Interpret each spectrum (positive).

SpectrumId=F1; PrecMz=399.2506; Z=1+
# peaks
399.250:14 precursor
299.160:32
199.073:100 C6H16O5P+
143.010:13 C2H8O5P+
101.096:52 C6H13O+ (*CCOCCCC)
98.984:20 H4O4P+
83.085:44 C6H11+
59.050:8 C3H7O+
57.070:96 C4H9+ (*CCCC)
55.055:37 C4H7+
ID: [M+H]+ of C18H39O7P: Tri(butoxyethyl)phosphate, CCCCOCCOP(=O)(OCCOCCCC)OCCOCCCC. Eluted at 394 s.
Possible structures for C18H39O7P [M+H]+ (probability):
- Tri(butoxyethyl)phosphate, CCCCOCCOP(=O)(OCCOCCCC)OCCOCCCC (97%)
- not listed (3%)

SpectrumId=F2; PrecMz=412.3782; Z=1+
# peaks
412.378:100 precursor
312.289:77 C19H38NO2+
272.258:17 C16H34NO2+
255.232:56 C16H31O2+
123.117:6 C9H15+
102.091:21 C5H12NO+
85.065:8 C5H9O+
81.070:3 C6H9+
62.060:17 C2H8NO+
57.070:5 C4H9+
ID: Likely formula C25H49NO3 ([M+H]+, ion C25H50NO3+). Class: Fatty Acyls. Eluted at 393 s.
Possible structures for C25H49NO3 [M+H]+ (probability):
- CCCCCCCCCCCCCC(=O)OCCN1C(C)(C)CC(O)CC1(C)C (in silico) (18%)
- not listed (82%)

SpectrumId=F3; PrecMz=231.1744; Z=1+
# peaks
231.174:100 precursor
213.164:27 C16H21+ loss of H2O
187.148:10 C14H19+ loss of C2H4O
171.117:8 C13H15+ loss of C3H8O
157.101:7 C12H13+ loss of C4H10O
147.117:8 C11H15+ loss of C5H8O
147.080:24 C10H11O+ loss of C6H12
133.101:7
131.086:7
105.070:9 C8H9+
ID: Level 3: related to the [M+H-2H2O]+ ion of 5-hydroxyculmorin, CC1(C)C(O)CCC2(C)C3C(O)CC2(C)C(O)C31, with +C (+12.0000 Da). (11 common, 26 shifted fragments) That gives C16H23O+. The link is tentative. Eluted at 397 s.

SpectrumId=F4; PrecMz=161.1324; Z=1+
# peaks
161.132:100 precursor
133.101:37
119.085:48 C9H11+ loss of C3H6
105.070:35 C8H9+ loss of C4H8
95.086:6 C7H11+ loss of C5H6
93.070:8 C7H9+ loss of C5H8
91.054:28 C7H7+ loss of C5H10
81.070:11 C6H9+ loss of C6H8
79.054:9 C6H7+ loss of C6H10
67.055:6 C5H7+ loss of C7H10
ID: The ion is C12H17+. Eluted at 390 s.

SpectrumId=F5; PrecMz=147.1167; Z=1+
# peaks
147.117:100 precursor
142.025:6
124.015:30
123.964:32
119.085:67 C9H11+ loss of C2H4
105.070:73 C8H9+ loss of C3H6
91.054:44 C7H7+ loss of C4H8
79.054:6 C6H7+ loss of C5H8
67.055:8 C5H7+ loss of C6H8
64.928:6
ID: The ion is C11H15+. Eluted at 391 s.

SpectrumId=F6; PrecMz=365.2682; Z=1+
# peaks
365.268:100 precursor
347.258:32 C22H35O3+ loss of H2O
253.081:2
121.101:2
106.996:4
105.001:3
73.029:6 C3H5O2+
71.086:3 C5H11+
62.982:3
57.070:4 C4H9+
ID: The ion is C22H37O4+. Eluted at 396 s.
Possible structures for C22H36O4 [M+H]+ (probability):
- 2,4-dihydroxy-6-pentadecylbenzoic acid, CCCCCCCCCCCCCCCc1cc(O)cc(O)c1C(=O)O (17%)
- not listed (83%)

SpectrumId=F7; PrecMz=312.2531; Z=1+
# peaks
312.253:100 precursor
270.242:24 C16H32NO2+ loss of C2H2O
252.232:13 C16H30NO+ loss of C2H4O2
235.205:10 C16H27O+ loss of C2H7NO2
114.128:12 C7H16N+
97.101:10 C7H13+
83.086:12 C6H11+
81.070:10 C6H9+
69.070:16 C5H9+
60.045:36 C2H6NO+
ID: The ion is C18H34NO3+. Eluted at 391 s.

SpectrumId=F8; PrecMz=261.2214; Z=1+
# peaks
261.221:100 precursor
243.210:43 C18H27+ loss of H2O
147.117:39 C11H15+
145.101:18
107.085:17 C8H11+
99.080:16 C6H11O+
95.085:20 C7H11+
93.070:17 C7H9+
81.070:21 C6H9+
67.055:16 C5H7+
ID: The ion is C18H29O+. Eluted at 406 s.

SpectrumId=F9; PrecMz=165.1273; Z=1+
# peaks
165.127:100 precursor
147.117:67 C11H15+ loss of H2O
121.101:32
119.085:27 C9H11+ loss of C2H6O
107.085:14 C8H11+ loss of C3H6O
105.070:30 C8H9+ loss of C3H8O
95.085:23 C7H11+ loss of C4H6O
91.054:15 C7H7+ loss of C4H10O
81.070:49 C6H9+ loss of C5H8O
67.055:29 C5H7+ loss of C6H10O
ID: The ion is C11H17O+. Eluted at 392 s.

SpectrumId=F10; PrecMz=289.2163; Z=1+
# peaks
289.216:100 precursor
173.132:52 C13H17+
161.133:25 C12H17+
147.116:27 C11H15+
133.101:41
131.086:26
119.086:33 C9H11+
105.070:33 C8H9+
91.054:29 C7H7+
90.977:49
ID: The ion is C19H29O2+. Eluted at 401 s.

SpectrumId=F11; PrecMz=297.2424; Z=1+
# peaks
297.241:31 precursor
279.232:73 C18H31O2+ loss of H2O
261.220:28
147.117:53 C11H15+
109.101:24 C8H13+
99.080:84 C6H11O+
95.085:43 C7H11+
81.070:58 C6H9+
71.086:100 C5H11+
67.055:26 C5H7+
ID: The ion is C18H33O3+. Eluted at 408 s.

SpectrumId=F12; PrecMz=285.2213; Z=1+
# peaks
285.221:60 precursor
267.211:22 C20H27+ loss of H2O
201.163:29 C15H21+ loss of C5H8O
183.116:13 C14H15+
171.117:100 C13H15+
169.101:11 C13H13+
145.101:18
143.085:11 C11H11+
131.085:20
129.069:21 C10H9+
ID: The ion is C20H29O+. Eluted at 409 s.

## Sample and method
Source given for the study: environmental samples
MS platform: Q Exactive
Preparation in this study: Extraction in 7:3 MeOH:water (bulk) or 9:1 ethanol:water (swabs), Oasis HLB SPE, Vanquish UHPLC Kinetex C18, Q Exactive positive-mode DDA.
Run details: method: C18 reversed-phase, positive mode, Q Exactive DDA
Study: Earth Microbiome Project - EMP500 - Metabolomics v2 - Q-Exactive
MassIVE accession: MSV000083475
